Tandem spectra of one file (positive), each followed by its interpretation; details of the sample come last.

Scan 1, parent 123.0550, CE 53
68.058 21
80.050 41 [C5H6N+ loss of HNCO]
95.061 19 [C5H7N2+ loss of CO]
95.068 30
96.045 20 [C5H6NO+ loss of HCN]
96.075 18
123.056 100 [precursor]
Annotation: C6H6N2O, seen as [M+H]+; assigned to Nicotinamide, NC(=O)c1cccnc1. Retention 29.8 min.
Candidates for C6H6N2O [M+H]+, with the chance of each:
  0.92 Nicotinamide, NC(=O)c1cccnc1
  0.08 not listed

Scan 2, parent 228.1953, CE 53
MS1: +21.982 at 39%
55.055 81 [C4H7+]
67.054 85 [C5H7+]
86.907 70
95.086 100 [C7H11+]
103.934 76
Annotation: Ion formula C13H26NO2+; adduct and structure open. Retention 29.8 min.

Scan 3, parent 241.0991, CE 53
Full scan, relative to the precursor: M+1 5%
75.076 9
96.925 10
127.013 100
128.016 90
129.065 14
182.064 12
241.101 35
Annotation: No confident match or formula. Retention 25.4 min.

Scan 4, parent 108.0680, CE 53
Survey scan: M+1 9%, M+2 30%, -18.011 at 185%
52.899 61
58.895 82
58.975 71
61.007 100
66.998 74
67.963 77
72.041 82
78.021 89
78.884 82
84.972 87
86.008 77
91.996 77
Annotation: Unassigned. Retention 25.7 min.

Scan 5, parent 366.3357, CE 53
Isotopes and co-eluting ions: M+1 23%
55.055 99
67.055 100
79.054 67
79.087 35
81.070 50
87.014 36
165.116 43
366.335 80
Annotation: Not annotated. Retention 29.8 min.

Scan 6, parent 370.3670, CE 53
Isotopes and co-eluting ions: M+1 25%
57.070 50 [C4H9+]
71.086 43 [C5H11+]
74.968 40
236.742 46
311.296 100 [C20H39O2+ loss of C3H9N]
370.368 78 [precursor]
Annotation: Ion formula C23H48NO2+; adduct and structure open. Retention 28.0 min.

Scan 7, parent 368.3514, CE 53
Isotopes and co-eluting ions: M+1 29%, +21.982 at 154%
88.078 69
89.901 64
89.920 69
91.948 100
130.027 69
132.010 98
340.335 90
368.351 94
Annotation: Unknown. Retention 31.4 min.

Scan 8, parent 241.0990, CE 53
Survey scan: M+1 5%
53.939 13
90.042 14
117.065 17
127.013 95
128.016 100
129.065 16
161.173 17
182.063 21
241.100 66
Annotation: Not annotated. Retention 26.2 min.

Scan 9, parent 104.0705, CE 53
58.066 76 [C3H8N+ loss of CH2O2]
60.081 100 [C3H10N+ loss of CO2]
73.089 5
91.952 9
100.897 5
Annotation: Likely formula C4H9NO2 ([M+H]+, ion C4H10NO2+). Retention 30.8 min.
Candidates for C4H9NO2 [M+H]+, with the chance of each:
  0.33 N-Ethylglycine, CCNCC(=O)O
  0.09 Dimethylglycine, CN(C)CC(=O)O
  0.06 2-aminobutyric acid, CCC(N)C(=O)O
  0.04 Methyl L-alaninate, COC(=O)C(C)N
  0.48 not listed

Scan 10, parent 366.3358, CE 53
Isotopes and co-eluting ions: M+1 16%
55.055 40 [C4H7+]
67.055 100 [C5H7+]
79.054 39 [C6H7+]
81.070 33 [C6H9+]
95.085 37 [C7H11+]
189.952 26
366.339 79 [precursor]
Annotation: Ion formula C23H44NO2+; adduct and structure open. Retention 29.0 min.

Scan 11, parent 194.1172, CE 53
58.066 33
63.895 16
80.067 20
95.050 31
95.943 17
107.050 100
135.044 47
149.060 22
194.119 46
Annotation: No annotation. Retention 26.3 min.

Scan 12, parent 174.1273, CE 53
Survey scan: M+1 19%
66.971 77
91.054 72 [C7H7+ loss of C5H9N]
118.066 86 [C8H8N+ loss of C4H8]
145.090 73
174.129 100 [precursor]
Annotation: Ion formula C12H16N+; adduct and structure open. Retention 30.7 min.

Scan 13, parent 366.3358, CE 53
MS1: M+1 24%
54.924 18
55.055 37 [C4H7+]
67.055 37 [C5H7+]
69.070 18 [C5H9+]
69.919 17
79.054 24 [C6H7+]
81.070 30 [C6H9+]
102.934 21
305.297 23
321.321 27
366.338 100 [precursor]
Annotation: Ion formula C23H44NO2+; adduct and structure open. Retention 28.2 min.

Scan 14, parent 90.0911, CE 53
70.065 21
72.081 100 [C4H10N+ loss of H2O]
79.932 18
90.091 34 [precursor]
Annotation: Likely formula C4H11NO ([M+H]+, ion C4H12NO+). Class: Organonitrogen compounds. Retention 31.6 min.
Candidates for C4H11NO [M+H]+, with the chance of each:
  0.41 Dimethylethanolamine, CN(C)CCO
  0.08 2-(ethylamino)ethanol, CCNCCO
  0.03 propan-2-yloxymethanamine, CC(C)OCN
  0.48 not listed

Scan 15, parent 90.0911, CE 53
50.964 10
70.065 12
72.081 100 [C4H10N+ loss of H2O]
90.092 40 [precursor]
Annotation: Likely formula C4H11NO ([M+H]+, ion C4H12NO+). Retention 30.9 min.
Candidates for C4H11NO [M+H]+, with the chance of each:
  0.41 Dimethylethanolamine, CN(C)CCO
  0.09 2-(ethylamino)ethanol, CCNCCO
  0.04 propan-2-yloxymethanamine, CC(C)OCN
  0.46 not listed

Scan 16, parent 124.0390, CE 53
53.039 32 [C4H5+ loss of C2HNO2]
63.945 36
69.096 34
80.050 51 [C5H6N+ loss of CO2]
91.948 41
96.045 99 [C5H6NO+ loss of CO]
124.040 100 [precursor]
Annotation: Likely formula C6H5NO2 ([M+H]+, ion C6H6NO2+). Retention 28.8 min.
Candidates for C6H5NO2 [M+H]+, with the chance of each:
  0.49 nicotinic acid, O=C(O)c1cccnc1
  0.22 Isonicotinic acid, O=C(O)c1ccncc1
  0.29 not listed

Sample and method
Source: Rattus norvegicus
Acquired on: Thermo Q Exactive Orbitrap
This injection: treatment: vehicle (saline); time: 3 weeks treatment; material: serum; health: chronic social isolation (depression model); chromatography: HILIC; SeQuant ZIC-HILIC (150 x 2.1mm,5um)
Dataset: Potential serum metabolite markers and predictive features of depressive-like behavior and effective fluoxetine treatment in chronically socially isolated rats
